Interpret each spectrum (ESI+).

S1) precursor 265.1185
{"peaks": [[83.0494,3,"C5H7O+"],[84.0445,3,"C4H6NO+"],[110.0601,2,"C6H8NO+"],[111.0442,4,"C6H7O2+"],[126.0552,7,"C6H8NO2+"],[128.0707,5,"C6H10NO2+"],[144.0656,2,"C6H10NO3+"],[145.0686,3],[152.0703,2,"C8H10NO2+"],[170.0813,15,"C8H12NO3+"],[188.0920,15,"C8H14NO4+"],[202.1073,2],[204.1021,3,"C12H14NO2+"],[205.0974,2,"C11H13N2O2+"],[219.1147,4],[220.1171,3],[221.1285,2,"C12H17N2O2+"],[229.0968,3,"C13H13N2O2+"],[247.1082,30,"C13H15N2O3+"],[247.1463,5],[248.0932,3],[265.1194,100,"precursor"]]}
What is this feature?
The ion is C13H17N2O4+. Confidence 0.99. RT = 1.2 min

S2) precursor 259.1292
{"peaks": [[105.1104,1],[137.0711,1],[151.0866,1,"C8H11N2O+"],[163.0866,1],[170.0816,1,"C8H12NO3+"],[181.0977,1],[184.0844,11,"C8H12N2O3+•"],[185.0919,3,"C8H13N2O3+"],[199.1078,1,"C9H15N2O3+"],[208.0845,1],[211.1081,1,"C10H15N2O3+"],[212.0792,3,"C9H12N2O4+•"],[213.0872,7,"C9H13N2O4+"],[214.0948,1],[223.1081,4,"C11H15N2O3+"],[226.0948,1],[241.1181,1,"C11H17N2O4+"],[244.1056,23,"C10H16N2O5+•"],[259.1290,100,"precursor"]]}
Identity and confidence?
C11H19N2O5+; most likely C11H18N2O5 as [M+H]+. No structure assigned. Confidence 1.00. RT = 0.8 min.
Candidates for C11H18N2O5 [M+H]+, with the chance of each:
aplysiapalythine C, CN=C1CC(O)(CO)CC(NCC(=O)O)=C1OC, p=29%
COC1=C(NC=C(O)CO)CC(O)(CO)CC1=N (in silico), p=6%
other, p=65%

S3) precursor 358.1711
{"peaks": [[75.0444,43,"C3H7O2+"],[83.0494,13,"C5H7O+"],[85.0286,100,"C4H5O2+"],[87.0442,35,"C4H7O2+"],[91.0390,11,"C3H7O3+"],[97.0285,34,"C5H5O2+"],[99.0442,19,"C5H7O2+"],[101.0598,14,"C5H9O2+"],[111.0442,17,"C6H7O2+"],[115.0391,13,"C5H7O3+"],[127.0391,39,"C6H7O3+"],[129.0547,30,"C6H9O3+"],[141.0549,8,"C7H9O3+"],[145.0496,40,"C6H9O4+"],[147.0654,11,"C6H11O4+"],[159.0655,17,"C7H11O4+"],[163.0604,40,"C6H11O5+"],[177.0761,15,"C7H13O5+"],[255.0862,12,"C12H15O6+"],[323.0804,8],[323.1113,8],[358.1715,8,"precursor"]]}
Best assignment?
C13H28NO10+; most likely C13H24O10 as [M+NH4]+. No structure assigned. Class: Organooxygen compounds. Confidence 0.99. RT = 0.9 min

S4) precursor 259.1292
{"peaks": [[151.0867,1,"C8H11N2O+"],[163.0867,1,"C9H11N2O+"],[170.0814,1,"C8H12NO3+"],[184.0844,11,"C8H12N2O3+•"],[185.0922,2,"C8H13N2O3+"],[199.1073,1,"C9H15N2O3+"],[208.0845,1],[211.1077,1,"C10H15N2O3+"],[212.0792,3,"C9H12N2O4+•"],[213.0871,6,"C9H13N2O4+"],[214.0944,1],[223.1080,4,"C11H15N2O3+"],[241.1182,1,"C11H17N2O4+"],[244.1056,21,"C10H16N2O5+•"],[259.1290,100,"precursor"]]}
Annotation?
C11H19N2O5+; most likely C11H18N2O5 as [M+H]+. No structure assigned. Confidence 1.00. RT = 0.9 min.
Candidates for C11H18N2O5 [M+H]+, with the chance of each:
aplysiapalythine C, CN=C1CC(O)(CO)CC(NCC(=O)O)=C1OC, p=29%
COC1=C(NC=C(O)CO)CC(O)(CO)CC1=N (in silico), p=6%
other, p=65%

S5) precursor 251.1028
{"peaks": [[88.0396,2,"C3H6NO2+"],[119.0605,9,"C7H7N2+"],[128.0708,4,"C6H10NO2+"],[132.0656,2,"C5H10NO3+"],[142.0498,2,"C6H8NO3+"],[146.0602,9,"C9H8NO+"],[146.0813,4,"C6H12NO3+"],[156.0655,6,"C7H10NO3+"],[161.1068,3,"C10H13N2+"],[174.0763,7,"C7H12NO4+"],[188.0918,8],[189.1024,5,"C11H13N2O+"],[191.0823,3,"C10H11N2O2+"],[205.0974,5,"C11H13N2O2+"],[207.1130,5,"C11H15N2O2+"],[215.0822,3,"C12H11N2O2+"],[219.1124,3],[233.0547,2],[233.0929,25,"C12H13N2O3+"],[233.1295,10],[234.1126,3],[251.1035,100,"precursor"]]}
Best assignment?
The ion is C12H15N2O4+. Confidence 0.99. RT = 1.1 min

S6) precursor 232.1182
{"peaks": [[85.0286,42,"C4H5O2+"],[98.0601,41,"C5H8NO+"],[110.0603,20,"C6H8NO+"],[111.0442,44,"C6H7O2+"],[126.0553,29,"C6H8NO2+"],[128.0707,23,"C6H10NO2+"],[138.0551,100,"C7H8NO2+"],[140.0707,50,"C7H10NO2+"],[141.0184,25],[151.0756,45,"C9H11O2+"],[154.0867,39,"C8H12NO2+"],[155.0346,27,"C7H7O4+"],[155.0702,29,"C8H11O3+"],[168.0658,31,"C8H10NO3+"],[169.0862,22,"C9H13O3+"],[172.0975,34,"C8H14NO3+"],[179.0705,27,"C10H11O3+"],[183.0290,37],[187.1083,24],[197.0809,47,"C10H13O4+"],[214.1078,51,"C10H16NO4+"],[215.0926,42]]}
Best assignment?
The ion is C10H18NO5+. Confidence 1.00. RT = 1.2 min

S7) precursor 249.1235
{"peaks": [[83.0494,1,"C5H7O+"],[97.0651,1,"C6H9O+"],[99.0441,1,"C5H7O2+"],[111.0442,1,"C6H7O2+"],[125.0597,1,"C7H9O2+"],[127.0391,1,"C6H7O3+"],[127.0755,4,"C7H11O2+"],[172.0981,2],[186.0759,1],[187.1236,4,"C12H15N2+"],[203.1196,2],[204.0862,1],[204.1032,1],[204.1232,2],[205.1339,2,"C12H17N2O+"],[206.1292,1],[221.1284,1,"C12H17N2O2+"],[231.0797,2],[231.1136,16,"C13H15N2O2+"],[231.1499,1],[232.1335,2],[249.1244,100,"precursor"]]}
Which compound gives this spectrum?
The ion is C13H17N2O3+. Confidence 0.98. RT = 1.2 min

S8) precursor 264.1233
{"peaks": [[83.0494,5,"C5H7O+"],[84.0445,2,"C4H6NO+"],[85.0285,4,"C4H5O2+"],[86.0601,2,"C4H8NO+"],[98.0602,2],[104.0708,6,"C4H10NO2+"],[110.0602,2,"C6H8NO+"],[111.0443,8,"C6H7O2+"],[126.0552,3,"C6H8NO2+"],[127.0390,2],[128.0705,4,"C6H10NO2+"],[129.0546,3,"C6H9O3+"],[144.0657,49,"C6H10NO3+"],[190.0712,6],[204.1021,2,"C12H14NO2+"],[214.1072,4,"C10H16NO4+"],[218.1180,4,"C13H16NO2+"],[220.1338,2,"C13H18NO2+"],[232.0972,3,"C13H14NO3+"],[232.1183,7],[246.1133,10,"C14H16NO3+"],[264.1242,100,"precursor"]]}
What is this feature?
The ion is C14H18NO4+. Confidence 1.00. RT = 1.2 min

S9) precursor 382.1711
{"peaks": [[83.0494,5,"C5H7O+"],[84.0446,11,"C4H6NO+"],[96.0445,8,"C5H6NO+"],[97.0286,5,"C5H5O2+"],[98.0602,9,"C5H8NO+"],[100.0759,4],[108.0446,4],[109.0285,4],[110.0603,4],[111.0442,7,"C6H7O2+"],[126.0552,44,"C6H8NO2+"],[127.0393,4,"C6H7O3+"],[138.0551,100,"C7H8NO2+"],[144.0657,41,"C6H10NO3+"],[168.0658,30,"C8H10NO3+"],[186.0763,46,"C8H12NO4+"],[190.1076,4],[204.0870,54,"C8H14NO5+"],[218.1022,4,"C9H16NO5+"],[332.1350,3],[365.0973,3],[365.1360,5]]}
What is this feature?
C15H28NO10+; most likely C15H27NO10 as [M+H]+. No structure assigned. Class: Organooxygen compounds. Confidence 0.99. RT = 1.0 min

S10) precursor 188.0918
{"peaks": [[82.0652,10,"C5H8N+"],[83.0493,27,"C5H7O+"],[84.0446,35,"C4H6NO+"],[85.0286,23,"C4H5O2+"],[86.0602,12,"C4H8NO+"],[96.0444,5,"C5H6NO+"],[98.0603,7,"C5H8NO+"],[100.0758,4,"C5H10NO+"],[110.0602,20,"C6H8NO+"],[111.0442,56,"C6H7O2+"],[114.0550,11,"C5H8NO2+"],[124.0755,5,"C7H10NO+"],[126.0550,32,"C6H8NO2+"],[128.0707,100,"C6H10NO2+"],[129.0545,8,"C6H9O3+"],[140.0707,6,"C7H10NO2+"],[142.0864,6,"C7H12NO2+"],[146.0813,17,"C6H12NO3+"],[152.0707,16,"C8H10NO2+"],[156.0659,8,"C7H10NO3+"],[170.0814,42,"C8H12NO3+"],[188.0923,44,"precursor"]]}
What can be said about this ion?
The ion is C8H14NO4+. Class: Organooxygen compounds. Confidence 1.00. RT = 0.8 min

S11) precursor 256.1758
{"peaks": [[89.0598,100,"C4H9O2+ (*CCOCCO)"],[133.0860,69,"C6H13O3+ (*CCOCCOCCO)"],[151.0967,6,"C6H15O4+ (*OCCOCCOCCO)"],[177.1123,9,"C8H17O4+ (*CCOCCOCCOCCO)"],[195.1228,5,"C8H19O5+ (*OCCOCCOCCOCCO)"],[239.1492,87,"C10H23O6+"]]}
What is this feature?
Best structure, with high confidence: pentaethylene glycol, OCCOCCOCCOCCOCCO (C10H22O6, [M+NH4]+). Class: Organooxygen compounds. Confidence 0.91. RT = 0.7 min.
Candidates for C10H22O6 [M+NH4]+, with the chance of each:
pentaethylene glycol, OCCOCCOCCOCCOCCO, p=91%
other, p=9%

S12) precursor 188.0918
{"peaks": [[82.0289,3],[82.0655,3],[83.0494,8,"C5H7O+"],[84.0446,19,"C4H6NO+"],[85.0287,4],[86.0603,17,"C4H8NO+"],[96.0445,11,"C5H6NO+"],[98.0602,4,"C5H8NO+"],[100.0758,4,"C5H10NO+"],[110.0603,7,"C6H8NO+"],[111.0442,15,"C6H7O2+"],[114.0552,31,"C5H8NO2+"],[124.0761,2],[126.0552,17,"C6H8NO2+"],[128.0708,100,"C6H10NO2+"],[129.0549,4,"C6H9O3+"],[142.0864,4],[146.0814,64,"C6H12NO3+"],[152.0702,3],[156.0658,33,"C7H10NO3+"],[170.0814,13,"C8H12NO3+"],[188.0918,16,"precursor"]]}
What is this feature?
The ion is C8H14NO4+. Class: Organooxygen compounds. Possibly formed in the source. Confidence 1.00. RT = 1.2 min

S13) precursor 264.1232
{"peaks": [[83.0494,5,"C5H7O+"],[85.0286,6,"C4H5O2+"],[86.0602,4,"C4H8NO+"],[97.0286,4,"C5H5O2+"],[104.0707,12,"C4H10NO2+"],[110.0602,2,"C6H8NO+"],[111.0441,12,"C6H7O2+"],[128.0706,6,"C6H10NO2+"],[129.0547,6,"C6H9O3+"],[144.0657,24,"C6H10NO3+"],[146.0811,3,"C6H12NO3+"],[158.0603,3,"C10H8NO+"],[190.0709,4],[196.0975,2,"C10H14NO3+"],[197.0805,3,"C10H13O4+"],[204.1024,3,"C12H14NO2+"],[211.0963,2,"C11H15O4+"],[214.1072,5,"C10H16NO4+"],[218.1177,3,"C13H16NO2+"],[232.1178,12],[246.1100,5],[264.1238,100,"precursor"]]}
What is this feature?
The ion is C14H18NO4+. Confidence 1.00. RT = 1.0 min

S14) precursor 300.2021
{"peaks": [[89.0598,100,"C4H9O2+ (*CCOCCO)"],[115.0562,3],[132.1496,3],[133.0860,64,"C6H13O3+ (*CCOCCOCCO)"],[142.0863,2],[159.0824,4],[177.1123,18],[195.1227,4],[216.1709,4],[239.1490,4],[282.1274,2],[283.1754,55,"C12H27O7+"]]}
Which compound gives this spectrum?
Best structure, with high confidence: Hexaethylene glycol, OCCOCCOCCOCCOCCOCCO (C12H26O7, [M+NH4]+). Class: Organooxygen compounds. Confidence 0.95. RT = 0.7 min.
Candidates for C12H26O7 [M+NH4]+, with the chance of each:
Hexaethylene glycol, OCCOCCOCCOCCOCCOCCO, p=95%
other, p=5%

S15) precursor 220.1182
{"peaks": [[83.0494,24,"C5H7O+"],[84.0447,29,"C4H6NO+"],[85.0285,8,"C4H5O2+"],[86.0601,12,"C4H8NO+"],[99.0443,11,"C5H7O2+"],[110.0602,37,"C6H8NO+"],[111.0442,41,"C6H7O2+"],[112.0761,7,"C6H10NO+"],[113.0599,8,"C6H9O2+"],[114.0550,10,"C5H8NO2+"],[125.0604,7,"C7H9O2+"],[126.0551,41,"C6H8NO2+"],[128.0708,100,"C6H10NO2+"],[142.0865,9,"C7H12NO2+"],[143.0711,8,"C7H11O3+"],[146.0814,22,"C6H12NO3+"],[152.0706,26,"C8H10NO2+"],[170.0813,81,"C8H12NO3+"],[188.0920,53,"C8H14NO4+"],[202.1070,17,"C9H16NO4+"],[202.1232,13],[205.1591,14]]}
Identity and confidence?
C9H18NO5+; most likely C9H17NO5 as [M+H]+. No structure assigned. Confidence 0.99. RT = 1.2 min

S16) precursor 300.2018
{"peaks": [[87.0443,2],[89.0599,100,"C4H9O2+ (*CCOCCO)"],[133.0861,62,"C6H13O3+ (*CCOCCOCCO)"],[167.0823,2],[177.1126,18],[195.1228,5,"C8H19O5+ (*OCCOCCOCCOCCO)"],[236.0936,2],[239.1494,4],[255.1348,3],[282.0981,4],[282.1285,3],[283.0888,3],[283.1306,3],[283.1757,52,"C12H27O7+"]]}
Which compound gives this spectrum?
Best structure, with high confidence: Hexaethylene glycol, OCCOCCOCCOCCOCCOCCO (C12H26O7, [M+NH4]+). Class: Organooxygen compounds. Confidence 0.94. RT = 1.1 min.
Candidates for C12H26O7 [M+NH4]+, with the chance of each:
Hexaethylene glycol, OCCOCCOCCOCCOCCOCCO, p=94%
other, p=6%

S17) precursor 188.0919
{"peaks": [[82.0653,6,"C5H8N+"],[83.0494,31,"C5H7O+"],[84.0446,93,"C4H6NO+"],[85.0286,84,"C4H5O2+"],[86.0602,17,"C4H8NO+"],[96.0444,3],[98.0602,5,"C5H8NO+"],[100.0757,5,"C5H10NO+"],[110.0602,16,"C6H8NO+"],[111.0442,67,"C6H7O2+"],[114.0551,12,"C5H8NO2+"],[124.0759,3],[126.0551,100,"C6H8NO2+"],[128.0707,69,"C6H10NO2+"],[129.0547,23,"C6H9O3+"],[142.0862,4,"C7H12NO2+"],[146.0813,34,"C6H12NO3+"],[152.0704,6,"C8H10NO2+"],[156.0657,7,"C7H10NO3+"],[170.0816,19,"C8H12NO3+"],[170.1173,4],[188.0918,27,"precursor"]]}
What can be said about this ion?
The ion is C8H14NO4+. Class: Organooxygen compounds. Confidence 1.00. RT = 1.0 min

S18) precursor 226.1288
{"peaks": [[75.0444,12,"C3H7O2+"],[81.0337,15,"C5H5O+"],[85.0286,53,"C4H5O2+"],[85.0649,5,"C5H9O+"],[87.0442,57,"C4H7O2+"],[95.0493,8,"C6H7O+"],[97.0285,31,"C5H5O2+"],[99.0441,59,"C5H7O2+"],[105.0547,13,"C4H9O3+"],[109.0285,13,"C6H5O2+"],[111.0442,15,"C6H7O2+"],[113.0598,15,"C6H9O2+"],[115.0391,5,"C5H7O3+"],[127.0391,100,"C6H7O3+"],[129.0547,9,"C6H9O3+"],[141.0547,25,"C7H9O3+"],[145.0497,24,"C6H9O4+"],[159.0654,72,"C7H11O4+"],[173.0812,12,"C8H13O4+"],[177.0759,26,"C7H13O5+"],[184.0279,5],[191.0919,7,"C8H15O5+"]]}
Which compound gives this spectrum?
C8H20NO6+; most likely C8H16O6 as [M+NH4]+. No structure assigned. Class: Organooxygen compounds. Confidence 0.99. RT = 0.9 min

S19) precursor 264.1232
{"peaks": [[83.0494,6,"C5H7O+"],[84.0446,2,"C4H6NO+"],[85.0286,9,"C4H5O2+"],[86.0602,4,"C4H8NO+"],[104.0707,14,"C4H10NO2+"],[110.0602,3,"C6H8NO+"],[111.0442,12,"C6H7O2+"],[127.0389,2,"C6H7O3+"],[128.0708,7,"C6H10NO2+"],[129.0547,8,"C6H9O3+"],[140.0708,2,"C7H10NO2+"],[144.0657,22,"C6H10NO3+"],[146.0815,3,"C6H12NO3+"],[190.0708,3],[196.0973,2,"C10H14NO3+"],[204.1025,2,"C12H14NO2+"],[211.0601,2],[214.1068,4,"C10H16NO4+"],[218.1171,4,"C13H16NO2+"],[232.1179,11],[246.1119,7,"C14H16NO3+"],[264.1239,100,"precursor"]]}
Annotation?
The ion is C14H18NO4+. Confidence 1.00. RT = 1.1 min

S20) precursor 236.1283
{"peaks": [[86.0601,1,"C4H8NO+"],[97.0288,2,"C5H5O2+"],[99.0440,1,"C5H7O2+"],[110.0605,2,"C6H8NO+"],[111.0443,2,"C6H7O2+"],[113.0597,1,"C6H9O2+"],[128.0706,1,"C6H10NO2+"],[141.0545,3,"C7H9O3+"],[146.0811,2,"C6H12NO3+"],[162.0911,2,"C10H12NO+"],[168.0659,1,"C8H10NO3+"],[176.1064,3,"C11H14NO+"],[186.0761,2],[190.0856,3,"C11H12NO2+"],[190.1228,2,"C12H16NO+"],[192.1019,1,"C11H14NO2+"],[201.0760,2],[204.0860,2],[218.0807,4],[218.1178,6,"C13H16NO2+"],[218.1545,2],[236.1284,100,"precursor"]]}
Which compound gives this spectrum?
The ion is C13H18NO3+. Confidence 1.00. RT = 1.1 min

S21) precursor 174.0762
{"peaks": [[82.0290,3],[83.0495,2],[86.0602,8,"C4H8NO+"],[88.0758,4,"C4H10NO+"],[96.0445,10,"C5H6NO+"],[97.0286,3],[100.0394,41,"C4H6NO2+"],[100.0758,3],[102.0552,3],[111.0440,4],[114.0551,19,"C5H8NO2+"],[115.0390,3],[118.0501,3],[125.0236,3],[128.0707,33,"C6H10NO2+"],[129.0543,3],[132.0657,100,"C5H10NO3+"],[142.0500,36,"C6H8NO3+"],[146.0593,2],[156.0657,13,"C7H10NO3+"],[156.1016,2],[174.0762,13,"precursor"]]}
What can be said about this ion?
C7H12NO4+; most likely C7H11NO4 as [M+H]+. No structure assigned. Confidence 0.91. RT = 1.2 min

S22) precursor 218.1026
{"peaks": [[84.0446,22,"C4H6NO+"],[85.0286,46,"C4H5O2+"],[96.0445,13,"C5H6NO+"],[98.0602,31,"C5H8NO+"],[99.0442,17,"C5H7O2+"],[111.0442,17,"C6H7O2+"],[112.0758,10,"C6H10NO+"],[113.0598,15,"C6H9O2+"],[126.0551,63,"C6H8NO2+"],[128.0707,12,"C6H10NO2+"],[138.0551,100,"C7H8NO2+"],[140.0707,42,"C7H10NO2+"],[140.1071,12,"C8H14NO+"],[141.0546,9,"C7H9O3+"],[144.0658,13,"C6H10NO3+"],[158.0814,25,"C7H12NO3+"],[159.0656,11,"C7H11O4+"],[168.0657,26,"C8H10NO3+"],[182.0816,11,"C9H12NO3+"],[186.0765,12,"C8H12NO4+"],[200.0935,13],[200.1278,14]]}
What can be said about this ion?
The ion is C9H16NO5+. Confidence 1.00. RT = 1.0 min

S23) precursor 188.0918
{"peaks": [[82.0288,3],[82.0654,6,"C5H8N+"],[83.0494,22,"C5H7O+"],[84.0446,39,"C4H6NO+"],[85.0286,24,"C4H5O2+"],[86.0602,23,"C4H8NO+"],[96.0446,11,"C5H6NO+"],[98.0603,6,"C5H8NO+"],[100.0759,10,"C5H10NO+"],[110.0602,15,"C6H8NO+"],[111.0442,36,"C6H7O2+"],[114.0551,25,"C5H8NO2+"],[126.0551,36,"C6H8NO2+"],[128.0708,100,"C6H10NO2+"],[129.0546,9,"C6H9O3+"],[142.0863,6,"C7H12NO2+"],[146.0813,56,"C6H12NO3+"],[152.0709,8,"C8H10NO2+"],[156.0657,25,"C7H10NO3+"],[170.0815,27,"C8H12NO3+"],[170.1175,4],[188.0920,28,"precursor"]]}
What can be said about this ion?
The ion is C8H14NO4+. Class: Organooxygen compounds. Possibly formed in the source. Confidence 1.00. RT = 1.1 min

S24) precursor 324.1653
{"peaks": [[85.0286,17,"C4H5O2+"],[87.0443,28,"C4H7O2+"],[88.0757,21,"C4H10NO+"],[95.0493,17,"C6H7O+"],[98.0601,28,"C5H8NO+"],[101.0597,18,"C5H9O2+"],[116.0708,24,"C5H10NO2+"],[121.0285,31,"C7H5O2+"],[126.0551,23,"C6H8NO2+"],[130.0865,78,"C6H12NO2+"],[144.1024,23,"C7H14NO2+"],[146.0812,18,"C6H12NO3+"],[160.0972,38,"C7H14NO3+"],[181.0499,27],[274.1288,26,"C12H20NO6+"],[279.0979,37],[279.1335,24],[292.1400,100,"C12H22NO7+"],[306.0993,19],[306.1550,69,"C13H24NO7+"],[307.0930,19],[307.1291,46]]}
Which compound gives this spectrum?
C13H26NO8+; most likely C13H25NO8 as [M+H]+. No structure assigned. Confidence 0.93. RT = 0.8 min

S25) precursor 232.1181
{"peaks": [[83.0494,40,"C5H7O+"],[84.0447,26,"C4H6NO+"],[85.0286,54,"C4H5O2+"],[98.0602,40,"C5H8NO+"],[104.0711,32,"C4H10NO2+"],[111.0443,55,"C6H7O2+"],[126.0553,41,"C6H8NO2+"],[128.0705,36,"C6H10NO2+"],[129.0546,31,"C6H9O3+"],[138.0551,100,"C7H8NO2+"],[140.0708,60,"C7H10NO2+"],[141.0183,45],[151.0755,69,"C9H11O2+"],[154.0865,41,"C8H12NO2+"],[155.0339,35,"C7H7O4+"],[168.0660,25,"C8H10NO3+"],[172.0974,39,"C8H14NO3+"],[179.0704,35,"C10H11O3+"],[183.0293,56],[197.0812,73,"C10H13O4+"],[214.1073,51,"C10H16NO4+"],[215.0918,42,"C10H15O5+"]]}
Annotation?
The ion is C10H18NO5+. Confidence 1.00. RT = 1.1 min

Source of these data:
Source given for the study: Ocean Environmental Samples
Mass spectrometer: Q Exactive
Study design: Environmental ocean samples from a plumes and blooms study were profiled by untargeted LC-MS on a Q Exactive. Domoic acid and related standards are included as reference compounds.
Run details: method: Q Exactive LC-MS
Project: 220420 PlumesBlooms EnvMetabOrbi
Accession: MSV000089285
